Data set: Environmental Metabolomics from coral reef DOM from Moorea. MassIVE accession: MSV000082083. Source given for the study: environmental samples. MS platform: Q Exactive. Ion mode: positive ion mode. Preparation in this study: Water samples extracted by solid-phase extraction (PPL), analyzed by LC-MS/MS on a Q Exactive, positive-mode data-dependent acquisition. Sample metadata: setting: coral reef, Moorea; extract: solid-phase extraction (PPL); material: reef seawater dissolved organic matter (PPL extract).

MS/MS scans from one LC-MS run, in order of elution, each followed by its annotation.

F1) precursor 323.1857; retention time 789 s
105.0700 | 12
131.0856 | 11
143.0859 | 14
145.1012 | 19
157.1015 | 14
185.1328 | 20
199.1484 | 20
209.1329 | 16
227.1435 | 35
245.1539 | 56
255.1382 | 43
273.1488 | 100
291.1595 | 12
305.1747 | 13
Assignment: C18H27O5+; most likely C18H26O5 as [M+H]+. No structure assigned. (p = 0.90).
Fragment ions: 305.1747: C18H25O4+ | 291.1595: C17H23O4+ | 273.1488: C17H21O3+ | 255.1382: C17H19O2+ | 245.1539: C16H21O2+ | 227.1435: C16H19O+ | 209.1329: C16H17+ | 199.1484: C15H19+ | 185.1328: C14H17+ | 157.1015: C12H13+ | 143.0859: C11H11+ | 105.0700: C8H9+

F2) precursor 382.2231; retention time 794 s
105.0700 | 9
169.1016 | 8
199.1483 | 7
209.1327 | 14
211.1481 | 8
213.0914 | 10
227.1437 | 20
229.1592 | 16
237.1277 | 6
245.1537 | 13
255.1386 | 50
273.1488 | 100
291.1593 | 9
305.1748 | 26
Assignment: C20H32NO6+; most likely C20H28O6 as [M+NH4]+. No structure assigned. (p = 0.99).
Fragment ions: 305.1748: C18H25O4+ | 291.1593: C17H23O4+ | 273.1488: C17H21O3+ | 255.1386: C17H19O2+ | 245.1537: C16H21O2+ | 237.1277: C17H17O+ | 229.1592: C16H21O+ | 209.1327: C16H17+ | 199.1483: C15H19+ | 169.1016: C13H13+ | 105.0700: C8H9+

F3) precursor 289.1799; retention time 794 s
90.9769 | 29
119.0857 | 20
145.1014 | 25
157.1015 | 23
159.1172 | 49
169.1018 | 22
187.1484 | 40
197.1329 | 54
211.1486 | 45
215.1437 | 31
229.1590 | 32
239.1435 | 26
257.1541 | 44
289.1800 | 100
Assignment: Ion formula C18H25O3+; adduct and structure open. (p = 1.00).
Fragment ions: 289.1800: C18H25O3+ precursor | 257.1541: C17H21O2+ | 239.1435: C17H19O+ | 229.1590: C16H21O+ | 215.1437: C15H19O+ | 211.1486: C16H19+ | 197.1329: C15H17+ | 187.1484: C14H19+ | 169.1018: C13H13+ | 159.1172: C12H15+ | 157.1015: C12H13+ | 119.0857: C9H11+

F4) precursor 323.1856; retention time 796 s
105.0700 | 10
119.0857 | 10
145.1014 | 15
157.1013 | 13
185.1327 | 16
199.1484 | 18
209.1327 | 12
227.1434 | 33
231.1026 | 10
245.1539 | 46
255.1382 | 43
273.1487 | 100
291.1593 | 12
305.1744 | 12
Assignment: Ion formula C18H27O5+; adduct and structure open. (p = 1.00).
Fragment ions: 305.1744: C18H25O4+ | 291.1593: C17H23O4+ | 273.1487: C17H21O3+ | 255.1382: C17H19O2+ | 245.1539: C16H21O2+ | 227.1434: C16H19O+ | 209.1327: C16H17+ | 199.1484: C15H19+ | 185.1327: C14H17+ | 157.1013: C12H13+ | 119.0857: C9H11+ | 105.0700: C8H9+

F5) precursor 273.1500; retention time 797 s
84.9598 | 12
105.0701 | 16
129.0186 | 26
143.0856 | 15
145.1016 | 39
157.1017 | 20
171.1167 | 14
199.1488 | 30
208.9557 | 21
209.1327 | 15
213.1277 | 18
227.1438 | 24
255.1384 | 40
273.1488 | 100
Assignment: Ion formula C17H21O3+; adduct and structure open. (p = 0.99).
Fragment ions: 273.1488: C17H21O3+ precursor | 255.1384: C17H19O2+ | 227.1438: C16H19O+ | 213.1277: C15H17O+ | 209.1327: C16H17+ | 199.1488: C15H19+ | 171.1167: C13H15+ | 157.1017: C12H13+ | 143.0856: C11H11+ | 105.0701: C8H9+

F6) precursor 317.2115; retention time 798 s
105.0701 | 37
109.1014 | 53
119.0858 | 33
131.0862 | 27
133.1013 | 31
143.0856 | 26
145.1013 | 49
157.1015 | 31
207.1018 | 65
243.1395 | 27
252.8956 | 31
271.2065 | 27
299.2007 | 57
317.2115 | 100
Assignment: Tentative composition C20H29O3+. (p = 0.80).
Fragment ions: 317.2115: C20H29O3+ precursor | 299.2007: C20H27O2+ | 271.2065: C19H27O+ | 207.1018: C12H15O3+ | 157.1015: C12H13+ | 143.0856: C11H11+ | 133.1013: C10H13+ | 119.0858: C9H11+ | 109.1014: C8H13+ | 105.0701: C8H9+

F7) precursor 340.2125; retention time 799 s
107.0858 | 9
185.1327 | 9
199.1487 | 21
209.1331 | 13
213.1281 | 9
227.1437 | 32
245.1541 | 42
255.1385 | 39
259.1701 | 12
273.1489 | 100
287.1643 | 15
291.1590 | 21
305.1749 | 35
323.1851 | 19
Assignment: C18H30NO5+; most likely C18H26O5 as [M+NH4]+. No structure assigned. (p = 0.98).
Fragment ions: 323.1851: C18H27O5+ | 305.1749: C18H25O4+ | 291.1590: C17H23O4+ | 287.1643: C18H23O3+ | 273.1489: C17H21O3+ | 259.1701: C17H23O2+ | 255.1385: C17H19O2+ | 245.1541: C16H21O2+ | 227.1437: C16H19O+ | 213.1281: C15H17O+ | 209.1331: C16H17+ | 199.1487: C15H19+ | 185.1327: C14H17+ | 107.0858: C8H11+

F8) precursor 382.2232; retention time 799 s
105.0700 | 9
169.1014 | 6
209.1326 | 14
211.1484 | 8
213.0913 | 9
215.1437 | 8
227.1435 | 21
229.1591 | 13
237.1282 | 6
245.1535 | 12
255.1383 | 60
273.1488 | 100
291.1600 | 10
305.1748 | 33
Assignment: C20H32NO6+; most likely C20H28O6 as [M+NH4]+. No structure assigned. (p = 0.99).
Fragment ions: 305.1748: C18H25O4+ | 291.1600: C17H23O4+ | 273.1488: C17H21O3+ | 255.1383: C17H19O2+ | 245.1535: C16H21O2+ | 237.1282: C17H17O+ | 229.1591: C16H21O+ | 215.1437: C15H19O+ | 209.1326: C16H17+ | 169.1014: C13H13+ | 105.0700: C8H9+

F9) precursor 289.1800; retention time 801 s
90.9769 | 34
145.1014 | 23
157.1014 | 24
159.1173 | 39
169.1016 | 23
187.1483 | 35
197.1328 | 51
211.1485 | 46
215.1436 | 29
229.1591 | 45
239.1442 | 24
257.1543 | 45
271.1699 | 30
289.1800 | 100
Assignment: Ion formula C18H25O3+; adduct and structure open. (p = 1.00).
Fragment ions: 289.1800: C18H25O3+ precursor | 271.1699: C18H23O2+ | 257.1543: C17H21O2+ | 239.1442: C17H19O+ | 229.1591: C16H21O+ | 215.1436: C15H19O+ | 211.1485: C16H19+ | 197.1328: C15H17+ | 187.1483: C14H19+ | 169.1016: C13H13+ | 159.1173: C12H15+ | 157.1014: C12H13+

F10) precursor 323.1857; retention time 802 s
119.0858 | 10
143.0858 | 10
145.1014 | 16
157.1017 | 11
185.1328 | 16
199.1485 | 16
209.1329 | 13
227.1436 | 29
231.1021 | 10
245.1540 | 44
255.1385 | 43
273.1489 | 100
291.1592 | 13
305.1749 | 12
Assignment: Ion formula C18H27O5+; adduct and structure open. (p = 1.00).
Fragment ions: 305.1749: C18H25O4+ | 291.1592: C17H23O4+ | 273.1489: C17H21O3+ | 255.1385: C17H19O2+ | 245.1540: C16H21O2+ | 227.1436: C16H19O+ | 209.1329: C16H17+ | 199.1485: C15H19+ | 185.1328: C14H17+ | 157.1017: C12H13+ | 143.0858: C11H11+ | 119.0858: C9H11+

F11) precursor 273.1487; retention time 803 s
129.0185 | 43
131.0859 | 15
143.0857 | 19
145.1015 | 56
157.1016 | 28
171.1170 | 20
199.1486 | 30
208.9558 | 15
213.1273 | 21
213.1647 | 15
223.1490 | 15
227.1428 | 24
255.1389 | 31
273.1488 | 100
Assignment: Ion formula C17H21O3+; adduct and structure open. (p = 0.99).
Fragment ions: 273.1488: C17H21O3+ precursor | 255.1389: C17H19O2+ | 227.1428: C16H19O+ | 213.1273: C15H17O+ | 199.1486: C15H19+ | 171.1170: C13H15+ | 157.1016: C12H13+ | 143.0857: C11H11+

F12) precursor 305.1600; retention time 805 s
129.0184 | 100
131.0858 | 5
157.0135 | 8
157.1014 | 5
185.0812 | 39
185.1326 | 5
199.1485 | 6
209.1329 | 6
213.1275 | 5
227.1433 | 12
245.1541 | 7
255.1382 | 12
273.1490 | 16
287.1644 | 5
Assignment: C14H25O7+; most likely C14H24O7 as [M+H]+. No structure assigned. (p = 0.99).
Fragment ions: 185.0812: C9H13O4+ | 157.1014: C12H13+ | 157.0135: C6H5O5+ | 129.0184: C5H5O4+
